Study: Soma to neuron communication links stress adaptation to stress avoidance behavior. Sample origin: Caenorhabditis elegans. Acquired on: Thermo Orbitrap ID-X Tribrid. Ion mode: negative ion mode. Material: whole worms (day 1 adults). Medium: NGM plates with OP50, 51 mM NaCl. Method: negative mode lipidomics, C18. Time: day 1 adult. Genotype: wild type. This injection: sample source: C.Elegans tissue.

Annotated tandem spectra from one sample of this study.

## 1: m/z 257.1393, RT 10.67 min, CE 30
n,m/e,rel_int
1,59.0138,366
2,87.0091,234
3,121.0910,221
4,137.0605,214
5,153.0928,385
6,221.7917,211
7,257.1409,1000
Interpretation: Ion formula C13H21O5-; adduct and structure open. (p = 0.99).
Annotated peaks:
59.0138 C2H3O2-
87.0091 C3H3O3-
137.0605 C8H9O2-
153.0928 C9H13O2-
257.1409 precursor

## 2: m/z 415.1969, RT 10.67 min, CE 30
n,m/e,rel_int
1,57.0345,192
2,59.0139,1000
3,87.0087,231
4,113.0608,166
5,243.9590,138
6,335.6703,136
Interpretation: Ion formula C20H31O9-; adduct and structure open. (p = 0.98).
Annotated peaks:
57.0345 C3H5O-
59.0139 C2H3O2-
87.0087 C3H3O3-
113.0608 C6H9O2-

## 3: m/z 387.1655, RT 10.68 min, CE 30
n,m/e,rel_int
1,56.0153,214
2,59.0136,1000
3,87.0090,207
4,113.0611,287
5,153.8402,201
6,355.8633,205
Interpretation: Ion formula C18H27O9-; adduct and structure open. (p = 0.98).
Annotated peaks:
59.0136 C2H3O2-
87.0090 C3H3O3-
113.0611 C6H9O2-

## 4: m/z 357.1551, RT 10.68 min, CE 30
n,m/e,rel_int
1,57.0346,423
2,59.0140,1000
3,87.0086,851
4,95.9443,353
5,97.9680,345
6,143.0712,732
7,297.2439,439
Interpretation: Ion formula C17H25O8-; adduct and structure open. (p = 0.96).
Annotated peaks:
57.0346 C3H5O-
59.0140 C2H3O2-
87.0086 C3H3O3-
143.0712 C7H11O3-

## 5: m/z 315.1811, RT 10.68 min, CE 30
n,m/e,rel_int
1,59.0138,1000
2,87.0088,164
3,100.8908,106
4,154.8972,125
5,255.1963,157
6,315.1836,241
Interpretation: Ion formula C16H27O6-; adduct and structure open. (p = 0.99).
Annotated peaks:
59.0138 C2H3O2-
87.0088 C3H3O3-
315.1836 precursor

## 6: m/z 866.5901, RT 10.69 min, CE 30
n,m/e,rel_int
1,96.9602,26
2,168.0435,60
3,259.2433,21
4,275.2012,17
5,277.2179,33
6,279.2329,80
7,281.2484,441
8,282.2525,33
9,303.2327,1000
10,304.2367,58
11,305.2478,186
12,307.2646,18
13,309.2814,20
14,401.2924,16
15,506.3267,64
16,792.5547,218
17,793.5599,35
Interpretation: phosphatidylcholine; PC 18:1_20:4; C46H82NO8P; [M+CH3COO]-.
Annotated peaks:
168.0435 C4H11NO4P-
279.2329 C18H31O2-
281.2484 C18H33O2-
303.2327 C20H31O2-
305.2478 C20H33O2-
792.5547 C45H79NO8P- loss of C3H6O2

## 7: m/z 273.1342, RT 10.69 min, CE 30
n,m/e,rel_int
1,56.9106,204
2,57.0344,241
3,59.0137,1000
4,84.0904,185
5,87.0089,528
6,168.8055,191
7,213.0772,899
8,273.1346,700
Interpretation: Ion formula C13H21O6-; adduct and structure open. (p = 1.00).
Annotated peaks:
57.0344 C3H5O-
59.0137 C2H3O2-
87.0089 C3H3O3-
213.0772 C10H13O5- loss of C3H8O
273.1346 precursor

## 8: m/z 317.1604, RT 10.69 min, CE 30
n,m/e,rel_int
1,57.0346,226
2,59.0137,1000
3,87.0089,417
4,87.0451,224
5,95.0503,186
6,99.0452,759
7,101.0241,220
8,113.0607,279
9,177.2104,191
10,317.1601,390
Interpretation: Ion formula C15H25O7-; adduct and structure open. (p = 0.92).
Annotated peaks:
57.0346 C3H5O-
59.0137 C2H3O2-
87.0089 C3H3O3-
87.0451 C4H7O2-
95.0503 C6H7O-
99.0452 C5H7O2-
101.0241 C4H5O3-
113.0607 C6H9O2-
317.1601 precursor

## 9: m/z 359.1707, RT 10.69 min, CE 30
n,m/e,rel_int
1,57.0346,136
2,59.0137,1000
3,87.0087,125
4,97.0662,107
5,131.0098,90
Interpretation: Ion formula C17H27O8-; adduct and structure open. (p = 0.99).
Annotated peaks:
57.0346 C3H5O-
59.0137 C2H3O2-
87.0087 C3H3O3-
97.0662 C6H9O-

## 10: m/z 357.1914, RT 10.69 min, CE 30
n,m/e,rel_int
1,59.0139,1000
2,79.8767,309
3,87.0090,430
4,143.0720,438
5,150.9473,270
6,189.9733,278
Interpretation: Ion formula C18H29O7-; adduct and structure open. (p = 0.99).
Annotated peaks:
59.0139 C2H3O2-
87.0090 C3H3O3-
143.0720 C7H11O3-

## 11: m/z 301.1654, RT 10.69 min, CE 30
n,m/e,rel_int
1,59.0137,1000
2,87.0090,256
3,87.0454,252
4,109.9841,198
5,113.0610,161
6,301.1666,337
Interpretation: Ion formula C15H25O6-; adduct and structure open. (p = 0.99).
Annotated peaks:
59.0137 C2H3O2-
87.0090 C3H3O3-
87.0454 C4H7O2-
113.0610 C6H9O2-
301.1666 precursor

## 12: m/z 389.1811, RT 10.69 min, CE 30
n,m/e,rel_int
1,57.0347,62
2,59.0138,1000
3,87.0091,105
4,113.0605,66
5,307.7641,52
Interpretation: Ion formula C18H29O9-; adduct and structure open. (p = 0.99).
Annotated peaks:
57.0347 C3H5O-
59.0138 C2H3O2-
87.0091 C3H3O3-
113.0605 C6H9O2-

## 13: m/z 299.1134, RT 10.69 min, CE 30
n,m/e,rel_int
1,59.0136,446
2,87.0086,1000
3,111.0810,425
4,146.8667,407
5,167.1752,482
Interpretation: Ion formula C14H19O7-; adduct and structure open. (p = 0.94).
Annotated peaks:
59.0136 C2H3O2-
87.0086 C3H3O3-
111.0810 C7H11O-

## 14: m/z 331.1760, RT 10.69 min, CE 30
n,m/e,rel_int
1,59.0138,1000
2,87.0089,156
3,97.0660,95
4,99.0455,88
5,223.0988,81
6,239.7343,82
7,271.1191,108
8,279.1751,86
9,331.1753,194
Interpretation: Ion formula C16H27O7-; adduct and structure open. (p = 0.98).
Annotated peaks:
59.0138 C2H3O2-
87.0089 C3H3O3-
97.0660 C6H9O-
99.0455 C5H7O2-
271.1191 C13H19O6- loss of C3H8O
331.1753 precursor

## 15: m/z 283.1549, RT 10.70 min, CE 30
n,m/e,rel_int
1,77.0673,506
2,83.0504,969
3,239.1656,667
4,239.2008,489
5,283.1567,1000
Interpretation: Ion formula C15H23O5-; adduct and structure open. (p = 0.92).
Annotated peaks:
83.0504 C5H7O-
239.1656 C14H23O3- loss of CO2
283.1567 precursor

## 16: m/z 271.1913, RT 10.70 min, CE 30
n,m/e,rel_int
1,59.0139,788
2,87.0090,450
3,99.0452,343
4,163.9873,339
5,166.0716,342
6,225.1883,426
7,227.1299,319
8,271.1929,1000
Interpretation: Ion formula C15H27O4-; adduct and structure open. (p = 0.94).
Annotated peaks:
59.0139 C2H3O2-
87.0090 C3H3O3-
99.0452 C5H7O2-
271.1929 precursor

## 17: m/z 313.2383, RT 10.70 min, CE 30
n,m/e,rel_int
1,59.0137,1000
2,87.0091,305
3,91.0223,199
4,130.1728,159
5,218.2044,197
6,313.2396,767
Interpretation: Ion formula C18H33O4-; adduct and structure open. (p = 0.90).
Annotated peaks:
59.0137 C2H3O2-
87.0091 C3H3O3-
218.2044 C16H26-•
313.2396 precursor

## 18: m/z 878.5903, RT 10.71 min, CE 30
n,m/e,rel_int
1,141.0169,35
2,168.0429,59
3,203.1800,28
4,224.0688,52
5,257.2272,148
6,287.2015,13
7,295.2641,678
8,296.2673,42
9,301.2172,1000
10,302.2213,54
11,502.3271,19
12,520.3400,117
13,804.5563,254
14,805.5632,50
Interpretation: Lipid: PC 19:1_20:5 (C47H82NO8P, [M+CH3COO]-).
Annotated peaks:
168.0429 C4H11NO4P-
224.0688 C7H15NO5P-
257.2272 C19H29-
295.2641 C19H35O2-
301.2172 C20H29O2-
520.3400 C26H51NO7P-
804.5563 C46H79NO8P- loss of C3H6O2

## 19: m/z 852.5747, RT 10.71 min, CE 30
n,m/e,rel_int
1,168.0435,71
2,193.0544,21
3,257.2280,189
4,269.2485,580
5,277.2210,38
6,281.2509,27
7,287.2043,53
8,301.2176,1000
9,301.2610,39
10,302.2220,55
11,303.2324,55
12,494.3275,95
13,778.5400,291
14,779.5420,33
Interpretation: Level 3: PC 17:0_20:5 | C45H80NO8P | [M+CH3COO]-. Chain lengths come from the fragments; sn-positions and double-bond positions are open.
Annotated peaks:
168.0435 C4H11NO4P-
257.2280 C19H29-
269.2485 C17H33O2-
301.2176 C20H29O2-
303.2324 C20H31O2-
778.5400 C44H77NO8P- loss of C3H6O2

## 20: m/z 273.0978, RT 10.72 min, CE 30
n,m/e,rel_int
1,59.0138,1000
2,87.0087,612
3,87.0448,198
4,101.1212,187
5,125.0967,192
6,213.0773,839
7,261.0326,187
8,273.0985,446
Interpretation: Ion formula C12H17O7-; adduct and structure open. (p = 0.99).
Annotated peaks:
59.0138 C2H3O2-
87.0087 C3H3O3-
87.0448 C4H7O2-
125.0967 C8H13O-
213.0773 C10H13O5- loss of C2H4O2
273.0985 precursor

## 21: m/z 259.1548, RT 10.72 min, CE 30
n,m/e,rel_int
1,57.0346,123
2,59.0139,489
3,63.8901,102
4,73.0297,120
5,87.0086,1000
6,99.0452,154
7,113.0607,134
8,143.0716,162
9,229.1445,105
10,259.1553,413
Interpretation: Ion formula C13H23O5-; adduct and structure open. (p = 1.00).
Annotated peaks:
57.0346 C3H5O-
59.0139 C2H3O2-
73.0297 C3H5O2-
87.0086 C3H3O3-
99.0452 C5H7O2-
113.0607 C6H9O2-
143.0716 C7H11O3-
229.1445 C12H21O4- loss of CH2O
259.1553 precursor

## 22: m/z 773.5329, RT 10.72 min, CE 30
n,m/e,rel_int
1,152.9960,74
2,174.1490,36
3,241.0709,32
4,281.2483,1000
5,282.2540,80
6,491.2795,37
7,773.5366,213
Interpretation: Level 3: PG 18:1_18:1 | C42H79O10P | [M-H]-. Chain lengths come from the fragments; sn-positions and double-bond positions are open.
Annotated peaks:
152.9960 C3H6O5P-
281.2483 C18H33O2-
773.5366 precursor

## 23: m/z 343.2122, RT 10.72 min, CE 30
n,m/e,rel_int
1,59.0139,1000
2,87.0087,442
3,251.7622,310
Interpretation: Ion formula C18H31O6-; adduct and structure open. (p = 0.98).
Annotated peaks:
59.0139 C2H3O2-
87.0087 C3H3O3-

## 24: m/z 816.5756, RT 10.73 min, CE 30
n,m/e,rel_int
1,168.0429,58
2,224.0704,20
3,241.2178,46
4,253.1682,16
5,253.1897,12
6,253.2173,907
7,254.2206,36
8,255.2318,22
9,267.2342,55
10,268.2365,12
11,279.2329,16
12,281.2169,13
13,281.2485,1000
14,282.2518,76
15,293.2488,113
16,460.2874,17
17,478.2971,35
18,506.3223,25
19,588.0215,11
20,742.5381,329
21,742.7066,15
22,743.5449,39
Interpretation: Head-group and chain ions give phosphatidylcholine: PC 16:1_18:1, C42H80NO8P, [M+CH3COO]-.
Annotated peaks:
168.0429 C4H11NO4P-
241.2178 C15H29O2-
253.2173 C16H29O2-
281.2485 C18H33O2-
293.2488 C19H33O2-
742.5381 C41H77NO8P- loss of C3H6O2

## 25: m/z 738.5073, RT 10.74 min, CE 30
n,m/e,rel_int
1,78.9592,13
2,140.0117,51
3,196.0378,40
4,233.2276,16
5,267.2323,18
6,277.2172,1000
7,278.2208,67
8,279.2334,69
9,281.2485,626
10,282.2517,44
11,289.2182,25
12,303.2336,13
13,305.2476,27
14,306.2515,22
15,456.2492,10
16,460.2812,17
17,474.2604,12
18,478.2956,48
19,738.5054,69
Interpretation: phosphatidylethanolamine; PE 18:1_18:3; C41H74NO8P; [M-H]-.
Annotated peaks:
140.0117 C2H7NO4P-
277.2172 C18H29O2-
279.2334 C18H31O2-
281.2485 C18H33O2-
738.5054 precursor
